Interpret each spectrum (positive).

{"spectrum_id": "S1", "precursor_mz": 307.1765, "charge_state": "1+", "energy": 27.5, "productMz": [60.0564, 72.0816, 114.1029, 115.0870, 117.0340, 131.1294, 145.0285, 157.1088, 177.0547, 247.1440, 248.1283, 290.1494, 307.1764], "rel": [1, 3, 11, 2, 1, 4, 15, 1, 100, 3, 4, 4, 59], "label": ["", "C4H10N+", "C5H12N3+ (piece *CCCCN=C(N)N)", "", "", "C5H15N4+ (piece *NCCCCN=C(N)N)", "C9H5O2+ loss of C6H18N4O", "", "C10H9O3+ feruloyl acylium", "", "", "", "precursor"]}
Interpretation: [M+H]+, C15H22N4O3, COc1cc(C=CC(=O)NCCCCN=C(N)N)ccc1O, Feruloyl agmatine [level 2].

{"spectrum_id": "S2", "precursor_mz": 303.2895, "charge_state": "1+", "energy": 27.5, "productMz": [55.0551, 57.0706, 67.0550, 69.0707, 79.0549, 81.0706, 83.0862, 91.0547, 93.0702, 95.0860, 97.1017, 109.1015, 111.1171, 123.1171, 145.1013, 218.1413, 285.2222, 285.2796], "rel": [36, 12, 55, 57, 23, 87, 44, 24, 36, 100, 49, 55, 13, 23, 12, 25, 25, 31], "label": ["C4H7+", "C4H9+", "C5H7+", "C5H9+", "C6H7+", "C6H9+", "C6H11+", "", "C7H9+", "C7H11+", "C7H13+", "C8H13+ loss of C10H26O3", "C8H15+ loss of C10H24O3", "C9H15+ loss of C9H24O3", "", "", "", "C18H37O2+ loss of H2O"]}
Interpretation: C18H39O3+; most likely C18H38O3 as [M+H]+. No structure assigned.
Possible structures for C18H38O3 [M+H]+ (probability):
octadecane-1,4,18-triol, OCCCCCCCCCCCCCCC(O)CCCO: 0.08
octadecane-1,9,18-triol, OCCCCCCCCCC(O)CCCCCCCCO: 0.03
other: 0.89

{"spectrum_id": "S3", "precursor_mz": 307.1655, "charge_state": "1+", "energy": 27.5, "productMz": [81.0705, 83.0611, 84.0451, 91.0548, 101.0715, 129.0661, 130.0500, 161.0962, 177.0539, 178.1227, 289.1545, 307.1646], "rel": [1, 10, 5, 1, 5, 26, 1, 100, 2, 7, 2, 13], "label": ["", "C4H7N2+", "C4H6NO+", "", "C4H9N2O+", "C5H9N2O2+ loss of C11H14O2", "", "C11H13O+ loss of C5H10N2O3", "", "C11H16NO+ loss of C5H7NO3", "", "precursor"]}
Interpretation: C16H23N2O4+; most likely C16H22N2O4 as [M+H]+. No structure assigned.
Possible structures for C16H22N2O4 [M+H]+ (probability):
5-amino-2-[(4-tert-butylbenzoyl)amino]-5-oxopentanoic acid, CC(C)(C)c1ccc(C(=O)NC(CCC(N)=O)C(=O)O)cc1 (in silico): 0.21
other: 0.79

{"spectrum_id": "S4", "precursor_mz": 304.3000, "charge_state": "1+", "energy": 27.5, "productMz": [58.0661, 91.0549, 212.2374, 304.3000], "rel": [29, 89, 33, 100], "label": ["C3H8N+", "C7H7+", "C14H30N+ loss of C7H8", "precursor"]}
Interpretation: Benzododecinium, CCCCCCCCCCCC[N+](C)(C)Cc1ccccc1 or a close isomer (C21H38N, [M]+).
Possible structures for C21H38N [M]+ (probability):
Benzododecinium, CCCCCCCCCCCC[N+](C)(C)Cc1ccccc1: 0.97
other: 0.03

{"spectrum_id": "S5", "precursor_mz": 305.1133, "charge_state": "1+", "energy": 27.5, "productMz": [130.0654, 132.0811, 144.0807, 159.0918, 160.0758, 170.0601, 184.0758, 185.0711, 187.0861, 200.0704, 201.1026, 202.0863, 204.1384, 227.0816, 245.0923, 273.0870, 287.1021, 305.1135], "rel": [31, 14, 4, 93, 27, 34, 22, 40, 7, 10, 17, 39, 10, 51, 100, 34, 5, 12], "label": ["C9H8N+ loss of C6H9NO5", "C9H10N+ loss of C6H7NO5", "C10H10N+ loss of C5H7NO5", "C10H11N2+ loss of C5H6O5", "C10H10NO+ loss of C5H7NO4", "C11H8NO+ loss of C4H9NO4", "C12H10NO+ loss of C3H7NO4", "C11H9N2O+ loss of C4H8O4", "", "", "C12H13N2O+ loss of C3H4O4", "C12H12NO2+ loss of C3H5NO3", "", "", "C13H13N2O3+ loss of C2H4O2", "C14H13N2O4+ loss of CH4O", "", "precursor"]}
Interpretation: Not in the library, but it fragments like 3-hydroxybutyroyl tryptophan (CC(O)CC(=O)NC(Cc1c[nH]c2ccccc12)C(=O)O) offset by +13.9793 = +O -H2. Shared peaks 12, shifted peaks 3. Ion C15H17N2O5+, neutral C15H16N2O5. Treat the relationship as a lead only.

{"spectrum_id": "S6", "precursor_mz": 307.1291, "charge_state": "1+", "energy": 27.5, "productMz": [140.0709, 168.0659, 177.0546, 178.0863, 202.0865, 205.0978, 206.0812, 219.1127, 229.0981, 230.0813, 244.0968, 247.1077, 262.1080, 265.1182, 271.1082, 272.0905, 289.1182, 307.1288], "rel": [2, 2, 5, 10, 4, 3, 3, 4, 3, 5, 3, 15, 3, 15, 2, 2, 19, 100], "label": ["C7H10NO2+ loss of C8H9NO3", "C8H10NO3+ loss of C7H9NO2", "C10H9O3+ loss of C5H10N2O2", "C10H12NO2+ loss of C5H7NO3", "C12H12NO2+ loss of C3H7NO3", "C11H13N2O2+ loss of C4H6O3", "C11H12NO3+ loss of C4H7NO2", "C12H15N2O2+ loss of C3H4O3", "C13H13N2O2+ loss of C2H6O3", "C13H12NO3+ loss of C2H7NO2", "C14H14NO3+ loss of CH5NO2", "C13H15N2O3+ loss of C2H4O2", "C14H16NO4+ loss of CH3NO", "C13H17N2O4+ loss of C2H2O", "C15H15N2O3+ loss of 2 H2O", "", "C15H17N2O4+ loss of H2O", "precursor"]}
Interpretation: Ion formula C15H19N2O5+; adduct and structure open.

{"spectrum_id": "S7", "precursor_mz": 305.2112, "charge_state": "1+", "energy": 27.5, "productMz": [55.0550, 57.0709, 67.0549, 79.0548, 81.0706, 85.1019, 89.0603, 93.0705, 95.0863, 119.0858, 121.1014, 125.0965, 135.1170, 143.0863, 145.1018, 147.0802, 218.1418, 305.2121], "rel": [7, 6, 6, 17, 16, 7, 6, 34, 6, 7, 8, 5, 16, 5, 5, 5, 8, 100], "label": ["C4H7+", "C4H9+", "C5H7+", "C6H7+", "C6H9+", "C6H13+", "", "C7H9+", "C7H11+", "C9H11+ loss of C10H18O3", "C9H13+ loss of C10H16O3", "C8H13O+ loss of C11H16O2", "C10H15+ loss of C9H14O3", "C11H11+ loss of C8H18O3", "C11H13+ loss of C8H16O3", "C10H11O+ loss of C9H18O2", "", "precursor"]}
Interpretation: Ion formula C19H29O3+; adduct and structure open.

{"spectrum_id": "S8", "precursor_mz": 304.2636, "charge_state": "1+", "energy": 27.5, "productMz": [86.0958, 87.0435, 194.0448, 203.1433, 212.0550, 219.1744, 304.2649], "rel": [9, 7, 1, 3, 1, 100, 18], "label": ["C5H12N+", "", "", "", "", "C15H23O+ loss of C5H11N", "precursor"]}
Interpretation: Ion formula C20H34NO+; adduct and structure open.

{"spectrum_id": "S9", "precursor_mz": 306.2641, "charge_state": "1+", "energy": 27.5, "productMz": [56.0503, 57.0707, 58.0662, 71.0861, 72.0815, 74.0609, 85.1017, 86.0608, 88.0763, 100.0760, 104.0712, 132.1020, 162.1125, 166.1077, 214.2167, 258.2428, 288.2539, 306.2641], "rel": [3, 3, 6, 2, 2, 4, 1, 7, 13, 1, 6, 4, 3, 4, 54, 18, 2, 100], "label": ["C3H6N+", "C4H9+", "C3H8N+", "", "", "C3H8NO+", "", "C4H8NO+", "C4H10NO+", "", "C4H10NO2+", "C6H14NO2+ loss of C10H22O2", "C7H16NO3+ loss of C9H20O", "C6H16NO4+ loss of C10H20", "C13H28NO+ loss of C3H8O3", "C15H32NO2+ loss of CH4O2", "C16H34NO3+ loss of H2O", "precursor"]}
Interpretation: Ion formula probably C16H36NO4+.

{"spectrum_id": "S10", "precursor_mz": 307.1227, "charge_state": "1+", "energy": 27.5, "productMz": [70.0659, 72.0816, 81.0456, 85.0291, 122.0716, 127.0393, 144.0479, 164.0820, 177.0535, 307.1224], "rel": [2, 3, 2, 2, 85, 1, 46, 100, 2, 21], "label": ["", "", "", "", "C6H8N3+ loss of C8H11NO2S", "", "C6H10NOS+ loss of C8H9N3O", "C8H10N3O+ loss of C6H9NOS", "", "precursor"]}
Interpretation: C14H19N4O2S+; most likely C14H19N4O2S as [M]+. No structure assigned.
Possible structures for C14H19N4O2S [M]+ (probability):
CC(=O)Nc1nc(C)ncc1C[n+]1csc(CCO)c1C (in silico): 0.20
CC(=O)OCCc1sc[n+](Cc2cnc(C)nc2N)c1C: 0.09
CC(=O)Nc1ccc(C[n+]2csc(CCO)c2C)c(N)n1: 0.03
other: 0.68

{"spectrum_id": "S11", "precursor_mz": 306.2639, "charge_state": "1+", "energy": 27.5, "productMz": [56.0504, 57.0707, 58.0661, 60.0452, 70.0659, 74.0608, 85.1018, 86.0607, 88.0763, 104.0711, 118.0864, 132.1019, 162.1122, 166.1075, 214.2165, 258.2428, 288.2534, 306.2638], "rel": [3, 2, 6, 1, 1, 4, 1, 6, 10, 4, 1, 4, 2, 3, 45, 16, 2, 100], "label": ["C3H6N+", "C4H9+", "C3H8N+", "", "", "C3H8NO+", "", "C4H8NO+", "C4H10NO+", "C4H10NO2+", "", "C6H14NO2+ loss of C10H22O2", "C7H16NO3+ loss of C9H20O", "C6H16NO4+ loss of C10H20", "C13H28NO+ loss of C3H8O3", "C15H32NO2+ loss of CH4O2", "", "precursor"]}
Interpretation: Ion formula probably C16H36NO4+.

{"spectrum_id": "S12", "precursor_mz": 304.1394, "charge_state": "1+", "energy": 27.5, "productMz": [70.0295, 72.0816, 74.0245, 96.0450, 100.0763, 107.0496, 159.1128, 173.0922, 176.1071, 187.1077, 194.1178, 204.1021, 222.1128, 240.1228, 250.1071, 258.1338, 268.1183, 304.1391], "rel": [26, 71, 41, 34, 28, 41, 28, 32, 63, 32, 36, 44, 92, 39, 37, 31, 32, 100], "label": ["C3H4NO+", "C4H10N+", "C2H4NO2+", "C5H6NO+", "C5H10NO+", "C7H7O+ loss of C6H15NO6", "", "", "C11H14NO+ loss of C2H8O6", "", "C11H16NO2+ loss of C2H6O5", "C12H14NO2+ loss of CH8O5", "C12H16NO3+ loss of CH6O4", "C12H18NO4+ loss of CH2O2 + H2O", "C13H16NO4+ loss of 3 H2O", "C12H20NO5+ loss of CH2O2", "C13H18NO5+ loss of 2 H2O", "precursor"]}
Interpretation: C13H22NO7+; most likely C13H21NO7 as [M+H]+. No structure assigned.

{"spectrum_id": "S13", "precursor_mz": 305.2227, "charge_state": "1+", "energy": 27.5, "productMz": [70.0659, 72.0815, 86.0970, 144.0811, 158.0965, 160.1121, 170.0966, 171.1037, 201.1386, 202.1456, 213.1383, 217.1700, 230.1540, 240.0210, 248.1642, 274.1797, 287.2117, 305.2223], "rel": [1, 2, 2, 3, 3, 3, 5, 1, 2, 2, 3, 9, 3, 2, 5, 2, 4, 100], "label": ["C4H8N+", "C4H10N+", "C5H12N+", "C10H10N+ loss of C8H19NO2", "C11H12N+ loss of C7H17NO2", "C11H14N+ loss of C7H15NO2", "", "C12H13N+•", "C13H17N2+ loss of C5H12O2", "", "", "C14H21N2+ loss of C4H8O2", "C15H20NO+ loss of C3H9NO", "", "C15H22NO2+ loss of C3H7N", "C17H24NO2+ loss of CH5N", "C18H27N2O+ loss of H2O", "precursor"]}
Interpretation: C18H29N2O2+; most likely C18H28N2O2 as [M+H]+. No structure assigned.

{"spectrum_id": "S14", "precursor_mz": 305.1862, "charge_state": "1+", "energy": 27.5, "productMz": [70.0660, 72.0816, 160.0758, 161.0839, 174.0911, 186.0915, 187.0990, 189.1019, 203.1175, 204.1260, 240.1401, 270.1492, 287.1769, 305.1861], "rel": [1, 2, 42, 1, 3, 25, 7, 1, 2, 51, 1, 2, 1, 100], "label": ["", "", "C10H10NO+ loss of C7H15NO2", "", "C11H12NO+ loss of C6H13NO2", "C12H12NO+ loss of C5H13NO2", "C12H13NO+•", "", "C12H15N2O+ loss of C5H10O2", "C12H16N2O+•", "", "C17H20NO2+ loss of H2O + NH3", "", "precursor"]}
Interpretation: C17H25N2O3+; most likely C17H24N2O3 as [M+H]+. No structure assigned.

{"spectrum_id": "S15", "precursor_mz": 304.1550, "charge_state": "1+", "energy": 27.5, "productMz": [72.0813, 98.9758, 121.0885, 144.0810, 146.0967, 149.1198, 157.0884, 158.0964, 159.1040, 172.0757, 174.0912, 176.1070, 177.1148, 186.0914, 187.0992, 205.1098, 286.1437, 304.1542], "rel": [2, 2, 2, 4, 2, 3, 2, 4, 2, 4, 2, 18, 8, 2, 22, 9, 4, 100], "label": ["C4H10N+", "", "", "C10H10N+ loss of C7H12O4", "C10H12N+ loss of C7H10O4", "C10H15N+•", "", "C11H12N+ loss of C6H10O4", "", "C11H10NO+ loss of C6H12O3", "C11H12NO+ loss of C6H10O3", "C11H14NO+ loss of C6H8O3", "", "C12H12NO+ loss of C5H10O3", "C12H13NO+•", "C12H15NO2+•", "C17H20NO3+ loss of H2O", "precursor"]}
Interpretation: Ion formula probably C17H22NO4+.
Possible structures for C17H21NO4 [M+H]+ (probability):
Hydromorphinol, CN1CCC23c4c5ccc(O)c4OC2C(O)CCC3(O)C1C5: 0.24
COc1nc(C)c2c(c1C1CC(=O)CC(=O)C1)CCCC2O: 0.05
Cc1ccc2c(c1)C(O)(C1COC(C)(C)CC1=O)C(=O)N2C: 0.04
other: 0.67

{"spectrum_id": "S16", "precursor_mz": 306.2430, "charge_state": "1+", "energy": 27.5, "productMz": [67.0551, 69.0707, 71.0863, 81.0705, 93.0705, 95.0497, 95.0862, 97.0655, 105.0703, 107.0858, 109.0653, 109.1014, 121.1016, 165.1276, 173.1327, 191.1436, 289.2167, 306.2438], "rel": [12, 9, 17, 16, 11, 12, 23, 5, 6, 6, 16, 10, 9, 73, 6, 16, 32, 100], "label": ["C5H7+", "C5H9+", "C5H11+", "C6H9+", "C7H9+", "C6H7O+", "C7H11+", "C6H9O+", "C8H9+", "C8H11+ loss of C11H21NO2", "C7H9O+ loss of C12H23NO", "C8H13+ loss of C11H19NO2", "C9H13+ loss of C10H19NO2", "C11H17O+ loss of C8H15NO", "C13H17+ loss of C6H15NO2", "C13H19O+ loss of C6H13NO", "C19H29O2+ loss of NH3", "precursor"]}
Interpretation: Ion formula probably C19H32NO2+.

{"spectrum_id": "S17", "precursor_mz": 304.2636, "charge_state": "1+", "energy": 27.5, "productMz": [86.0972, 87.0449, 88.0762, 104.9926, 203.1432, 219.1744, 242.2477, 304.2593], "rel": [12, 5, 2, 1, 5, 100, 5, 15], "label": ["C5H12N+", "", "", "", "C14H19O+ loss of C6H15N", "C15H23O+ loss of C5H11N", "", ""]}
Interpretation: C20H34NO+; most likely C20H33NO as [M+H]+. No structure assigned.
Possible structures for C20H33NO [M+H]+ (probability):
2,6-ditert-butyl-4-(piperidin-1-ylmethyl)phenol, CC(C)(C)c1cc(CN2CCCCC2)cc(C(C)(C)C)c1O: 0.39
2,6-ditert-butyl-4-[(cyclopentylamino)methyl]phenol, CC(C)(C)c1cc(CNC2CCCC2)cc(C(C)(C)C)c1O: 0.04
other: 0.57

{"spectrum_id": "S18", "precursor_mz": 305.2112, "charge_state": "1+", "energy": 27.5, "productMz": [55.0552, 67.0551, 79.0550, 81.0707, 91.0548, 93.0705, 95.0862, 105.0704, 107.0859, 117.0702, 119.0859, 125.0962, 131.0859, 135.0807, 145.1013, 147.0806, 273.1849, 305.2114], "rel": [16, 20, 26, 41, 19, 25, 20, 23, 19, 23, 29, 22, 20, 26, 24, 20, 37, 100], "label": ["C4H7+", "C5H7+", "C6H7+", "C6H9+", "C7H7+", "C7H9+", "C7H11+", "C8H9+", "C8H11+ loss of C11H18O3", "C9H9+ loss of C10H20O3", "C9H11+ loss of C10H18O3", "C8H13O+ loss of C11H16O2", "C10H11+ loss of C9H18O3", "C9H11O+ loss of C10H18O2", "C11H13+ loss of C8H16O3", "C10H11O+ loss of C9H18O2", "C18H25O2+ loss of CH4O", "precursor"]}
Interpretation: Ion formula C19H29O3+; adduct and structure open.

{"spectrum_id": "S19", "precursor_mz": 307.1179, "charge_state": "1+", "energy": 27.5, "productMz": [81.0705, 93.0703, 95.0861, 107.0859, 115.0544, 117.0702, 144.0569, 145.0648, 159.0805, 160.0521, 172.0519, 175.0753, 177.0550, 177.0910, 187.0754, 205.0861, 265.1079, 307.1182], "rel": [9, 5, 6, 4, 7, 18, 18, 23, 58, 7, 21, 24, 6, 17, 75, 41, 6, 100], "label": ["C6H9+", "C7H9+", "C7H11+", "C8H11+", "C9H7+ loss of C7H12O6", "C9H9+ loss of C7H10O6", "C10H8O+•", "C10H9O+ loss of C6H10O5", "C11H11O+ loss of C5H8O5", "", "C11H8O2+•", "C11H11O2+ loss of C5H8O4", "C10H9O3+ loss of C6H10O3", "C11H13O2+ loss of C5H6O4", "C12H11O2+ loss of C4H8O4", "C12H13O3+ loss of C4H6O3", "C14H17O5+ loss of C2H2O", "precursor"]}
Interpretation: Ion formula C16H19O6+; adduct and structure open.

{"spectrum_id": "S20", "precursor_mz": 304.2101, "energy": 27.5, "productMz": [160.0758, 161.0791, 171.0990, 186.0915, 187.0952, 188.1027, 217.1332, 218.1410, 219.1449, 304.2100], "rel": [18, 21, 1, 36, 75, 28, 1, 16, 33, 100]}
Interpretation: Unassigned.

{"spectrum_id": "S21", "precursor_mz": 304.1393, "charge_state": "1+", "energy": 27.5, "productMz": [71.0864, 84.0449, 85.0291, 88.1127, 102.0555, 130.0500, 172.1331, 186.0915, 187.0947, 188.1023, 200.1282, 218.1392, 219.1451, 244.0605, 276.0873, 304.1378], "rel": [4, 2, 9, 22, 3, 25, 20, 2, 3, 1, 100, 9, 2, 1, 2, 4], "label": ["", "", "C4H5O2+", "C5H14N+", "", "C5H8NO3+ loss of C8H14O4", "C9H18NO2+ loss of C4H4O5", "", "", "", "C10H18NO3+ loss of C3H4O4", "C10H20NO4+ loss of C3H2O3", "", "", "", "precursor"]}
Interpretation: Ion formula C13H22NO7+; adduct and structure open.

{"spectrum_id": "S22", "precursor_mz": 307.0926, "charge_state": "1+", "energy": 27.5, "productMz": [130.0654, 132.0447, 146.0603, 157.0762, 158.0602, 159.0919, 175.0868, 185.0711, 201.0661, 203.0818, 225.0660, 227.0814, 243.0769, 245.0921, 261.0869, 271.0713, 289.0819, 307.0923], "rel": [45, 13, 7, 100, 78, 22, 37, 14, 7, 48, 6, 12, 10, 21, 28, 20, 45, 10], "label": ["C9H8N+ loss of C5H7NO6", "C8H6NO+ loss of C6H9NO5", "C9H8NO+ loss of C5H7NO5", "C10H9N2+ loss of C4H6O6", "C10H8NO+ loss of C4H7NO5", "C10H11N2+ loss of C4H4O6", "C10H11N2O+ loss of C4H4O5", "C11H9N2O+ loss of C3H6O5", "C11H9N2O2+ loss of C3H6O4", "C11H11N2O2+ loss of C3H4O4", "C13H9N2O2+ loss of CH6O4", "C13H11N2O2+ loss of CH4O4", "C13H11N2O3+ loss of CH2O2 + H2O", "C13H13N2O3+ loss of CH2O3", "C13H13N2O4+ loss of CH2O2", "C14H11N2O4+ loss of 2 H2O", "C14H13N2O5+ loss of H2O", "precursor"]}
Interpretation: C14H15N2O6+; most likely C14H14N2O6 as [M+H]+. No structure assigned.

{"spectrum_id": "S23", "precursor_mz": 306.1703, "charge_state": "1+", "energy": 27.5, "productMz": [136.0754, 137.0838, 148.0758, 160.0757, 174.0919, 189.0783, 190.0859, 192.1021, 193.1097, 203.0942, 204.1012, 220.0965, 221.1048, 222.1123, 273.1357, 288.1592, 291.1449, 306.1696], "rel": [2, 4, 5, 6, 4, 3, 2, 6, 4, 8, 3, 2, 2, 13, 2, 14, 2, 100], "label": ["C8H10NO+ loss of C9H14O3", "C8H11NO+•", "C9H10NO+ loss of C8H14O3", "C10H10NO+ loss of C7H14O3", "C11H12NO+ loss of C6H12O3", "C11H11NO2+•", "C11H12NO2+ loss of C6H12O2", "C11H14NO2+ loss of C6H10O2", "C11H15NO2+•", "C12H13NO2+•", "", "C12H14NO3+ loss of C5H10O", "C12H15NO3+•", "C12H16NO3+ loss of C5H8O", "C16H19NO3+•", "C17H22NO3+ loss of H2O", "", "precursor"]}
Interpretation: C17H24NO4+; most likely C17H23NO4 as [M+H]+. No structure assigned.

{"spectrum_id": "S24", "precursor_mz": 306.2431, "charge_state": "1+", "energy": 27.5, "productMz": [81.0707, 93.0705, 95.0860, 105.0703, 107.0861, 109.1019, 119.0857, 121.0652, 121.1014, 133.1010, 135.0807, 135.1170, 163.1118, 165.1270, 177.1275, 261.2229, 289.2164, 306.2430], "rel": [12, 11, 14, 12, 21, 9, 10, 9, 5, 6, 5, 5, 10, 9, 10, 20, 100, 81], "label": ["C6H9+", "C7H9+", "C7H11+", "C8H9+", "C8H11+ loss of C11H21NO2", "C8H13+ loss of C11H19NO2", "C9H11+ loss of C10H21NO2", "C8H9O+ loss of C11H23NO", "C9H13+ loss of C10H19NO2", "C10H13+ loss of C9H19NO2", "C9H11O+ loss of C10H21NO", "C10H15+ loss of C9H17NO2", "C11H15O+ loss of C8H17NO", "C11H17O+ loss of C8H15NO", "C12H17O+ loss of C7H15NO", "", "C19H29O2+ loss of NH3", "precursor"]}
Interpretation: Ion formula C19H32NO2+; adduct and structure open.

{"spectrum_id": "S25", "precursor_mz": 306.1704, "charge_state": "1+", "energy": 27.5, "productMz": [72.0813, 137.0832, 148.0758, 160.0759, 174.0913, 189.0783, 192.1021, 193.1094, 203.0938, 204.1013, 220.0958, 221.1040, 222.1128, 244.1326, 245.1384, 288.1591, 291.1463, 306.1693], "rel": [5, 6, 8, 18, 5, 5, 13, 7, 16, 8, 6, 5, 25, 4, 5, 26, 4, 100], "label": ["C4H10N+", "C8H11NO+•", "C9H10NO+ loss of C8H14O3", "C10H10NO+ loss of C7H14O3", "C11H12NO+ loss of C6H12O3", "C11H11NO2+•", "C11H14NO2+ loss of C6H10O2", "C11H15NO2+•", "C12H13NO2+•", "C12H14NO2+ loss of C5H10O2", "", "", "C12H16NO3+ loss of C5H8O", "", "", "C17H22NO3+ loss of H2O", "C16H21NO4+•", "precursor"]}
Interpretation: C17H24NO4+; most likely C17H23NO4 as [M+H]+. No structure assigned.

{"spectrum_id": "S26", "precursor_mz": 307.1766, "charge_state": "1+", "energy": 27.5, "productMz": [60.0564, 72.0816, 97.0764, 114.1028, 115.0870, 131.1293, 145.0284, 157.1082, 163.0394, 177.0547, 198.1128, 247.1442, 248.1291, 290.1495, 307.1762], "rel": [1, 4, 1, 12, 2, 3, 11, 1, 2, 100, 2, 3, 3, 4, 58], "label": ["", "C4H10N+", "", "C5H12N3+ (piece *CCCCN=C(N)N)", "", "C5H15N4+ (piece *NCCCCN=C(N)N)", "C9H5O2+ loss of C6H18N4O", "", "", "C10H9O3+ feruloyl acylium", "", "", "", "", "precursor"]}
Interpretation: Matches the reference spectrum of Feruloyl agmatine. Formula C15H22N4O3, ion [M+H]+, structure c1(C=CC(=O)NCCCCN=C(N)N)ccc(O)c(OC)c1.

{"spectrum_id": "S27", "precursor_mz": 304.1290, "charge_state": "1+", "energy": 27.5, "productMz": [144.0811, 145.0842, 146.0877, 170.0966, 171.0999, 172.1040, 173.1078, 203.1500, 204.1533, 205.1565, 226.0975, 227.1053, 228.1125, 240.1131, 256.1080, 268.1080, 286.1187, 304.1293], "rel": [3, 4, 2, 6, 16, 11, 5, 5, 4, 2, 6, 20, 3, 31, 100, 41, 69, 61], "label": ["", "", "", "C12H12N+ loss of C3H6N2O4", "", "", "C11H13N2+ loss of C4H5NO4", "", "", "", "C13H12N3O+ loss of C2H6O3", "C13H13N3O+•", "", "C14H14N3O+ loss of CH2O2 + H2O", "C14H14N3O2+ loss of CH4O2", "C15H14N3O2+ loss of 2 H2O", "C15H16N3O3+ loss of H2O", "precursor"]}
Interpretation: Ion formula probably C15H18N3O4+.

{"spectrum_id": "S28", "precursor_mz": 303.2894, "charge_state": "1+", "energy": 27.5, "productMz": [55.0553, 57.0708, 67.0552, 69.0707, 81.0706, 83.0862, 93.0703, 95.0861, 97.1017, 107.0862, 109.1015, 111.1170, 119.0859, 123.0808, 123.1171, 133.1015, 285.2201, 285.2775], "rel": [30, 14, 38, 59, 84, 53, 13, 100, 60, 11, 57, 19, 13, 26, 28, 12, 16, 30], "label": ["C4H7+", "C4H9+", "C5H7+", "C5H9+", "C6H9+", "C6H11+", "C7H9+", "C7H11+", "C7H13+", "C8H11+ loss of C10H28O3", "C8H13+ loss of C10H26O3", "C8H15+ loss of C10H24O3", "", "", "C9H15+ loss of C9H24O3", "", "", ""]}
Interpretation: C18H39O3+; most likely C18H38O3 as [M+H]+. No structure assigned.
Possible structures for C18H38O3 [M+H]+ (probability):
octadecane-1,4,18-triol, OCCCCCCCCCCCCCCC(O)CCCO: 0.08
octadecane-1,9,18-triol, OCCCCCCCCCC(O)CCCCCCCCO: 0.03
other: 0.89

{"spectrum_id": "S29", "precursor_mz": 305.1864, "charge_state": "1+", "energy": 27.5, "productMz": [105.0705, 110.0972, 134.0966, 146.0601, 158.0965, 160.0757, 172.0758, 174.0916, 182.0966, 198.0917, 210.0916, 212.1072, 226.1233, 228.1015, 229.1333, 256.1332, 287.1756, 305.1860], "rel": [5, 4, 5, 5, 7, 9, 4, 11, 12, 5, 31, 10, 5, 10, 4, 29, 36, 100], "label": ["C8H9+", "C7H12N+ loss of C10H13NO3", "C9H12N+ loss of C8H13NO3", "C9H8NO+ loss of C8H17NO2", "C11H12N+ loss of C6H13NO3", "C10H10NO+ loss of C7H15NO2", "C11H10NO+ loss of C6H15NO2", "C11H12NO+ loss of C6H13NO2", "", "", "C14H12NO+ loss of C3H13NO2", "C14H14NO+ loss of C3H11NO2", "C15H16NO+ loss of C2H9NO2", "C14H14NO2+ loss of C3H11NO", "C14H17N2O+ loss of C3H8O2", "C16H18NO2+ loss of CH7NO", "C17H23N2O2+ loss of H2O", "precursor"]}
Interpretation: Ion formula probably C17H25N2O3+.

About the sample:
Organism listed for the study: Selaginella moellendorffii
Acquired on: Q Exactive
Project: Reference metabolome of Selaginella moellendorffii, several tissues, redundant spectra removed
